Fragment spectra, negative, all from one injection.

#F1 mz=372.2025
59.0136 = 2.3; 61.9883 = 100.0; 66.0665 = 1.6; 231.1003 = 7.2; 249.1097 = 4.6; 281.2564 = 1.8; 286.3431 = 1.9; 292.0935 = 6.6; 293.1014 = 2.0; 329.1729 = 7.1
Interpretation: The ion is C18H30NO7-. Collision energy 27.5.

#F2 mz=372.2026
59.0137 = 4.4 "C2H3O2-"; 61.9883 = 100.0; 63.9169 = 1.5; 115.9206 = 2.9; 163.0390 = 1.9; 185.0606 = 3.1; 213.0431 = 1.8; 216.1207 = 1.8; 228.0654 = 2.3; 328.9139 = 1.5; 354.0387 = 3.7; 354.1695 = 6.5
Interpretation: The ion is C18H30NO7-. Collision energy 27.5.

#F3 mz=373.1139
59.0138 = 98.0 "C2H3O2-"; 71.0138 = 45.7 "C3H3O2-"; 73.0294 = 4.8 "C3H5O2-"; 85.0295 = 11.5 "C4H5O2-"; 87.0088 = 4.2 "C3H3O3-"; 89.0244 = 44.6 "C3H5O3-"; 91.0551 = 4.3 "C7H7-"; 93.0346 = 8.8 "C6H5O-"; 97.0297 = 3.9; 101.0244 = 23.6 "C4H5O3-"; 105.0346 = 9.5 "C7H5O-"; 107.0506 = 4.9 "C7H7O-"; 113.0244 = 17.3 "C5H5O3-"; 119.0356 = 15.4 "C4H7O4-"; 119.0502 = 55.3 "C8H7O-"; 121.0659 = 22.3 "C8H9O-"; 123.0452 = 99.7 "C7H7O2-"; 136.0165 = 20.7 "C7H4O3-•"; 149.0607 = 100.0 "C9H9O2-"; 150.0644 = 6.6; 151.0400 = 29.8 "C8H7O3-"; 167.0710 = 34.4 "C9H11O3-"; 191.0716 = 5.7 "C11H11O3-"; 193.0504 = 60.6 "C10H9O4-"; 194.0546 = 4.5; 209.0821 = 7.6 "C11H13O4-"; 211.0612 = 19.0 "C10H11O5-"; 373.1135 = 12.7 "C16H21O10- (precursor)"
Interpretation: C16H21O10-; most likely C16H22O10 as [M-H]-. No structure assigned. Collision energy 27.5.
Chance of each structure for C16H22O10 [M-H]-: 0.10 Geniposidic acid, O=C(O)C1=COC(OC2OC(CO)C(O)C(O)C2O)C2C(CO)=CCC12 | 0.90 other

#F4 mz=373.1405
59.0138 = 18.8 "C2H3O2-"; 71.0138 = 2.3; 80.0507 = 2.3; 94.0662 = 4.6 "C6H8N-"; 101.0245 = 1.7; 104.0506 = 7.9 "C7H6N-"; 107.0377 = 5.9; 108.0456 = 9.6 "C6H6NO-"; 122.0613 = 41.4 "C7H8NO-"; 124.0770 = 2.3; 132.0455 = 82.8 "C8H6NO-"; 133.0492 = 2.9; 134.0612 = 3.6; 148.0403 = 6.4 "C8H6NO2-"; 150.0561 = 1.9; 152.0717 = 97.2 "C8H10NO2-"; 153.0753 = 4.0; 176.0353 = 10.0 "C9H6NO3-"; 188.0355 = 2.6; 208.0615 = 5.0 "C10H10NO4-"; 269.1291 = 6.2 "C16H17N2O2-"; 273.1243 = 7.3 "C15H17N2O3-"; 297.1243 = 32.6 "C17H17N2O3- loss of C2H4O3"; 298.1276 = 2.9; 313.1207 = 4.8 "C17H17N2O4- loss of C2H4O2"; 341.1140 = 100.0 "C18H17N2O5- loss of CH4O"; 342.1178 = 11.2; 373.1403 = 22.7 "C19H21N2O6- (precursor)"
Interpretation: C19H21N2O6-; most likely C19H22N2O6 as [M-H]-. No structure assigned. Collision energy 27.5.

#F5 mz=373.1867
59.0138 = 100.0 "C2H3O2-"; 60.0172 = 1.1; 71.0138 = 4.6 "C3H3O2-"; 73.0295 = 1.6; 85.0295 = 2.0; 89.0245 = 2.8; 101.0245 = 2.8; 109.0296 = 1.2; 113.0244 = 2.3; 119.0352 = 1.0; 161.0454 = 1.4; 179.0354 = 1.1; 193.0505 = 1.3
Interpretation: C18H29O8-; most likely C18H30O8 as [M-H]-. No structure assigned. Collision energy 27.5.

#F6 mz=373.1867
58.0060 = 1.7; 59.0138 = 100.0 "C2H3O2-"; 60.0172 = 1.6; 71.0138 = 42.1 "C3H3O2-"; 73.0294 = 1.2 "C3H5O2-"; 83.0138 = 1.9 "C4H3O2-"; 85.0295 = 7.7 "C4H5O2-"; 87.0088 = 1.4 "C3H3O3-"; 89.0245 = 47.4 "C3H5O3-"; 95.0140 = 2.2 "C5H3O2-"; 101.0244 = 27.4 "C4H5O3-"; 113.0245 = 15.4 "C5H5O3-"; 119.0350 = 22.7 "C4H7O4-"; 131.0351 = 2.5 "C5H7O4-"; 143.0351 = 2.5 "C6H7O4-"; 149.0455 = 1.4; 152.0716 = 1.0; 161.0455 = 2.2; 179.0564 = 3.6; 193.1236 = 4.8 "C12H17O2-"; 211.1336 = 1.2 "C12H19O3-"; 311.1020 = 1.3; 313.1070 = 1.5; 343.1265 = 2.0; 373.1858 = 35.4 "C18H29O8- (precursor)"
Interpretation: Neutral formula C18H30O8 ([M-H]-); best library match 2-[2-[(Z)-pent-2-enyl]-3-[3,4,5-trihydroxy-6-(hydroxymethyl)oxan-2-yl]oxycyclopentyl]acetic acid, SMILES CCC=CCC1C(CC(=O)O)CCC1OC1OC(CO)C(O)C(O)C1O. Regioisomers cannot be ruled out by MS2. Collision energy 27.5.

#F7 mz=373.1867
59.0138 = 100.0 "C2H3O2-"; 60.0172 = 1.0; 71.0138 = 4.8 "C3H3O2-"; 73.0294 = 2.1; 85.0296 = 1.9; 89.0244 = 4.0 "C3H5O3-"; 101.0244 = 3.3; 113.0245 = 2.1; 119.0351 = 1.3
Interpretation: C18H29O8-; most likely C18H30O8 as [M-H]-. No structure assigned. Collision energy 27.5.

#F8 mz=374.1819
59.0138 = 100.0 "C2H3O2-"; 61.9884 = 20.8; 71.0138 = 39.9 "C3H3O2-"; 73.0293 = 19.2 "C3H5O2-"; 83.9260 = 18.6; 85.0295 = 33.2 "C4H5O2-"; 101.0246 = 38.0 "C4H5O3-"; 113.0246 = 22.5 "C5H5O3-"; 114.0568 = 19.8 "C5H8NO2-"; 300.1227 = 19.5 "C14H20O7-•"; 374.1763 = 20.3
Interpretation: The ion is C17H28NO8-. Collision energy 27.5.

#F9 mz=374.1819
59.0137 = 1.7; 102.0561 = 35.3 "C4H8NO2-"; 103.0594 = 1.0; 128.0354 = 30.5 "C5H6NO3-"; 145.0620 = 3.0; 146.0459 = 100.0 "C5H8NO4-"; 147.0497 = 2.6; 326.1115 = 1.3; 374.1833 = 2.0 "C17H28NO8- (precursor)"
Interpretation: Tentative composition C17H28NO8-. Likely class: Carboxylic acids and derivatives. Collision energy 27.5.

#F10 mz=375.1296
57.0343 = 3.9; 59.0138 = 95.2 "C2H3O2-"; 61.9882 = 6.2; 69.0346 = 58.9 "C4H5O-"; 71.0138 = 38.4 "C3H3O2-"; 73.0296 = 3.5; 83.0139 = 3.6; 85.0297 = 9.5 "C4H5O2-"; 87.0088 = 6.5 "C3H3O3-"; 89.0245 = 37.2 "C3H5O3-"; 95.0138 = 3.6; 95.0502 = 50.1 "C6H7O-"; 99.0454 = 7.3 "C5H7O2-"; 101.0244 = 21.7 "C4H5O3-"; 107.0503 = 32.2 "C7H7O-"; 113.0245 = 28.0 "C5H5O3-"; 119.0351 = 12.9 "C4H7O4-"; 125.0609 = 9.6 "C7H9O2-"; 133.0661 = 3.7; 151.0764 = 46.1 "C9H11O2-"; 161.0458 = 3.7; 169.0870 = 82.7 "C9H13O3-"; 170.0905 = 4.2; 174.9923 = 5.7; 213.0768 = 100.0 "C10H13O5-"; 214.0805 = 3.7; 217.0029 = 19.0; 375.1291 = 90.2 "C16H23O10- (precursor)"
Interpretation: C16H23O10-; most likely C16H24O10 as [M-H]-. No structure assigned. Likely class: Prenol lipids. Collision energy 27.5.
Chance of each structure for C16H24O10 [M-H]-: 0.30 loganic acid, CC1C(O)CC2C(C(=O)O)=COC(OC3OC(CO)C(O)C(O)C3O)C21 | 0.09 Demethylsecologanol, C=CC1C(OC2OC(CO)C(O)C(O)C2O)OC=C(C(=O)O)C1CCO | 0.04 Adoxosidic acid, O=C(O)C1=COC(OC2OC(CO)C(O)C(O)C2O)C2C(CO)CCC12 | 0.57 other

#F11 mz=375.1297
59.0138 = 100.0 "C2H3O2-"; 60.0170 = 1.3; 61.9883 = 1.8; 71.0139 = 1.9; 101.0245 = 1.4; 107.0504 = 1.3; 120.0221 = 1.9; 138.0323 = 4.2; 153.0558 = 54.4 "C8H9O3-"; 154.0594 = 1.9; 161.0453 = 3.9; 174.9926 = 3.7; 195.0666 = 1.6; 217.0030 = 11.0; 316.0731 = 1.0
Interpretation: The ion is C16H23O10-. Likely class: Organooxygen compounds. Collision energy 27.5.

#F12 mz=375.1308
55.0187 = 1.0; 59.0138 = 16.1 "C2H3O2-"; 71.0138 = 6.3 "C3H3O2-"; 73.0294 = 1.5; 83.0137 = 1.1; 85.0294 = 3.0; 89.0245 = 5.4; 101.0244 = 5.6; 102.0561 = 3.1; 113.0245 = 2.2; 119.0347 = 2.4; 128.0356 = 2.3; 144.0817 = 1.1 "C10H10N-"; 146.0460 = 7.2; 147.0500 = 3.2; 150.0322 = 1.7; 165.0556 = 1.4; 184.0882 = 2.2 "C11H10N3-"; 195.0658 = 1.0; 198.0674 = 2.9 "C11H8N3O-"; 212.0829 = 21.1 "C12H10N3O-"; 213.0858 = 1.3; 240.0651 = 4.3; 241.0731 = 9.8 "C12H9N4O2-"; 255.0887 = 100.0 "C13H11N4O2-"; 256.0921 = 8.6; 357.1559 = 2.6; 375.1290 = 5.2 "C17H19N4O6- (precursor)"
Interpretation: C17H20N4O6, [M-H]-: Riboflavin or an isomer (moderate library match). Cc1cc2nc3c(=O)[nH]c(=O)nc-3n(CC(O)C(O)C(O)CO)c2cc1C. Class: Pteridines and derivatives. Collision energy 27.5.

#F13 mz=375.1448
59.0138 = 17.7; 71.0138 = 4.6; 109.0295 = 8.7; 122.0377 = 12.4 "C7H6O2-•"; 136.0167 = 8.9; 146.0372 = 9.9; 148.0439 = 5.6; 149.0245 = 19.8 "C8H5O3-"; 150.0323 = 80.5 "C8H6O3-•"; 150.0562 = 3.9; 151.0399 = 11.2; 164.0483 = 10.1 "C9H8O3-•"; 165.0557 = 100.0 "C9H9O3-"; 179.0713 = 12.5 "C10H11O3-"; 180.0430 = 6.4; 189.0554 = 4.3; 195.0662 = 54.6 "C10H11O4-"; 209.1183 = 6.6; 213.1131 = 4.7; 217.0037 = 4.5; 227.1293 = 5.2; 267.0655 = 4.2; 279.0661 = 6.8; 297.1128 = 6.7; 312.1001 = 10.5 "C18H16O5-•"; 327.1236 = 55.0 "C19H19O5- loss of CH4O2"; 328.1274 = 5.3; 345.1350 = 5.7
Interpretation: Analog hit: methyl 4-[1,3-dihydroxy-1-(4-hydroxy-3-methoxyphenyl)propan-2-yl]oxy-3-methoxybenzoate | COC(=O)c1ccc(OC(CO)C(O)c2ccc(O)c(OC)c2)c(OC)c1 | [M-H]- | delta -1.9793 | +CH2 -O. (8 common, 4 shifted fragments) Ion C20H23O7-, neutral C20H24O7. The formula is firmer than the structure. Collision energy 27.5.

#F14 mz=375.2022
59.0138 = 100.0 "C2H3O2-"; 60.0172 = 1.1; 71.0138 = 2.3; 85.0298 = 1.0; 101.0245 = 1.3; 113.0246 = 1.3; 161.0456 = 2.5; 315.1825 = 1.0
Interpretation: The ion is C18H31O8-. Collision energy 27.5.

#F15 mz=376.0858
59.0137 = 1.7; 79.9574 = 25.0; 80.9650 = 4.9 "HO3S-"; 118.0297 = 1.5; 118.8860 = 1.1; 174.0559 = 3.7; 175.0638 = 13.4 "C10H9NO2-•"; 190.0511 = 1.0; 265.0740 = 9.0; 266.0820 = 87.8 "C16H12NO3-"; 267.0854 = 8.6; 280.0971 = 1.4; 281.1055 = 92.0 "C17H15NO3-•"; 282.1094 = 8.5; 296.1290 = 100.0 "C18H18NO3- loss of SO3"; 297.1323 = 9.7; 302.1114 = 1.8; 340.1867 = 1.1; 376.0857 = 97.3 "C18H18NO6S- (precursor)"
Interpretation: C18H18NO6S-; most likely C18H19NO6S as [M-H]-. No structure assigned. Collision energy 27.5.

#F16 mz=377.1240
59.0137 = 14.7 "C2H3O2-"; 67.0189 = 3.7; 71.0138 = 4.3 "C3H3O2-"; 89.0245 = 3.6; 93.0346 = 5.6 "C6H5O-"; 107.0502 = 3.5; 108.0217 = 3.3; 109.0295 = 30.3 "C6H5O2-"; 121.0296 = 50.4 "C7H5O2-"; 122.0375 = 16.0 "C7H6O2-•"; 123.0459 = 5.2 "C7H7O2-"; 129.0346 = 4.5 "C9H5O-"; 135.0450 = 4.7 "C8H7O2-"; 147.0452 = 32.1 "C9H7O2-"; 149.0609 = 12.5 "C9H9O2-"; 153.0921 = 13.6 "C9H13O2-"; 161.0606 = 3.7; 165.0556 = 82.9 "C9H9O3-"; 166.0591 = 4.3; 167.0713 = 8.3 "C9H11O3-"; 179.0715 = 11.0 "C10H11O3-"; 197.0819 = 3.7; 215.0922 = 6.5 "C10H15O5-"; 288.1006 = 3.4; 303.1237 = 16.3 "C17H19O5- loss of C2H2O3"; 318.1113 = 11.7 "C17H18O6-•"; 333.1342 = 100.0 "C18H21O6- loss of CO2"; 334.1380 = 11.4
Interpretation: C19H21O8-; most likely C19H22O8 as [M-H]-. No structure assigned. Collision energy 27.5.

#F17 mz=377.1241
59.0138 = 7.9 "C2H3O2-"; 67.0190 = 3.9; 93.0347 = 3.8; 109.0296 = 25.5 "C6H5O2-"; 111.0454 = 2.7; 121.0296 = 41.3 "C7H5O2-"; 121.0661 = 2.6; 122.0378 = 12.1 "C7H6O2-•"; 123.0454 = 5.0 "C7H7O2-"; 129.0346 = 4.4 "C9H5O-"; 135.0453 = 3.8; 147.0453 = 31.5 "C9H7O2-"; 148.0528 = 2.5; 149.0612 = 7.8 "C9H9O2-"; 153.0922 = 7.2 "C9H13O2-"; 161.0610 = 3.4; 165.0557 = 68.7 "C9H9O3-"; 166.0588 = 4.2; 167.0713 = 8.0 "C9H11O3-"; 179.0714 = 10.2 "C10H11O3-"; 181.0870 = 2.8; 209.0818 = 3.1; 215.0922 = 3.0; 288.0999 = 2.5; 303.1244 = 14.0 "C17H19O5- loss of C2H2O3"; 318.1104 = 10.8 "C17H18O6-•"; 333.1343 = 100.0 "C18H21O6- loss of CO2"; 334.1369 = 9.2
Interpretation: C19H21O8-; most likely C19H22O8 as [M-H]-. No structure assigned. Collision energy 27.5.

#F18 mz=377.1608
59.0139 = 5.1 "C2H3O2-"; 61.9883 = 26.8; 71.0137 = 2.4; 73.0294 = 1.1; 93.0345 = 2.7; 95.0141 = 1.1; 101.0244 = 1.2; 121.0297 = 9.1 "C7H5O2-"; 122.0373 = 2.5; 149.0245 = 96.6 "C8H5O3-"; 150.0324 = 26.1 "C8H6O3-•"; 164.0479 = 19.4 "C9H8O3-•"; 165.0558 = 27.4 "C9H9O3-"; 166.0617 = 3.0; 167.0714 = 5.9 "C9H11O3-"; 173.0455 = 2.6; 180.0429 = 1.9; 181.0870 = 1.4; 195.0662 = 13.1 "C10H11O4-"; 196.0691 = 1.2; 209.1182 = 1.2; 227.1286 = 1.5; 283.0982 = 3.0; 314.1161 = 31.9 "C18H18O5-•"; 315.1192 = 3.6; 315.1839 = 1.4; 329.1394 = 100.0 "C19H21O5- loss of CH4O2"; 330.1427 = 11.9
Interpretation: The ion is C20H25O7-. Collision energy 27.5.

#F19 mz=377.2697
59.0139 = 5.9 "C2H3O2-"; 61.9882 = 10.8; 99.9258 = 7.9; 100.9261 = 3.8; 115.0767 = 4.1 "C6H11O2-"; 221.1191 = 6.5 "C13H17O3-"; 239.1293 = 6.3 "C13H19O4-"; 249.1855 = 5.5 "C16H25O2-"; 261.1851 = 4.1; 261.2232 = 8.9 "C18H29O-"; 279.1951 = 4.7; 295.2263 = 9.5; 315.2682 = 10.8; 317.2111 = 6.6; 341.2481 = 4.7 "C23H33O2- loss of 2 H2O"; 359.2173 = 5.6; 359.2589 = 73.4 "C23H35O3- loss of H2O"; 359.2999 = 6.9; 360.2621 = 10.8; 377.2697 = 100.0 "C23H37O4- (precursor)"
Interpretation: The ion is C23H37O4-. Likely class: Fatty Acyls. Collision energy 27.5.

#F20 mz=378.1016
79.9574 = 40.5; 80.9651 = 5.6 "HO3S-"; 106.0424 = 19.3 "C7H6O-•"; 160.0408 = 3.1 "C9H6NO2-"; 161.0482 = 7.1 "C9H7NO2-•"; 162.0561 = 41.5 "C9H8NO2-"; 163.0598 = 2.4; 174.0567 = 0.7; 176.0716 = 21.6 "C10H10NO2-"; 177.0752 = 1.1; 178.0510 = 0.7; 194.0827 = 0.7; 242.0128 = 60.8 "C9H8NO5S-"; 243.0161 = 3.2; 257.0363 = 5.2; 272.0225 = 2.4; 298.1443 = 16.1 "C18H20NO3- loss of SO3"; 299.1480 = 1.4; 378.1014 = 100.0 "C18H20NO6S- (precursor)"
Interpretation: C18H20NO6S-; most likely C18H21NO6S as [M-H]-. No structure assigned. Likely class: Isoquinolines and derivatives. Collision energy 27.5.
Chance of each structure for C18H21NO6S [M-H]-: 0.08 COc1ccc(CC2NCCc3cc(OC)c(OS(=O)(=O)O)cc32)cc1 (in silico) | 0.06 COc1ccc(CC2NCCc3cc(OS(=O)(=O)O)c(OC)cc32)cc1 (in silico) | 0.86 other

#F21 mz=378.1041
59.0138 = 6.0 "C2H3O2-"; 61.9883 = 100.0; 71.0136 = 1.1; 89.0245 = 1.1; 101.0246 = 1.3
Interpretation: Level 4: C14H20NO11-. Collision energy 27.5.

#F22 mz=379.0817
219.0457 = 4.0; 247.0401 = 11.0; 248.0476 = 3.8; 248.0840 = 6.2 "C17H12O2-•"; 249.0552 = 3.3 "C16H9O3-"; 249.0909 = 5.5; 260.0474 = 6.8; 261.0555 = 12.4 "C17H9O3-"; 262.0631 = 3.6; 273.0556 = 6.0; 275.0353 = 18.7; 276.0426 = 20.5; 277.0491 = 7.5; 289.0508 = 31.0; 290.0582 = 26.8 "C18H10O4-•"; 291.0651 = 13.4; 292.0735 = 3.1; 304.0377 = 36.2; 304.0741 = 11.2 "C19H12O4-•"; 305.0445 = 14.7; 305.0816 = 9.6 "C19H13O4- loss of C2H2O3"; 319.0611 = 57.6 "C19H11O5- loss of C2H4O2"; 320.0676 = 12.3; 334.0849 = 9.2 "C20H14O5-•"; 335.0922 = 3.2 "C20H15O5- loss of CO2"; 364.0587 = 11.5 "C20H12O7-•"; 366.0739 = 13.0 "C20H14O7-•"; 379.0822 = 100.0 "C21H15O7- (precursor)"
Interpretation: [M-H]- of Diphyllin (C21H16O7); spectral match. O(C)c1cc2c(O)c3c(c(-c4ccc5c(c4)OCO5)c2cc1OC)C(=O)OC3. Collision energy 27.5.

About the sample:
Study organism: Rostellularia procumbens
Instrument: Q Exactive
Data set: Reference metabolome of Rostellularia procumbens, several tissues, redundant spectra removed
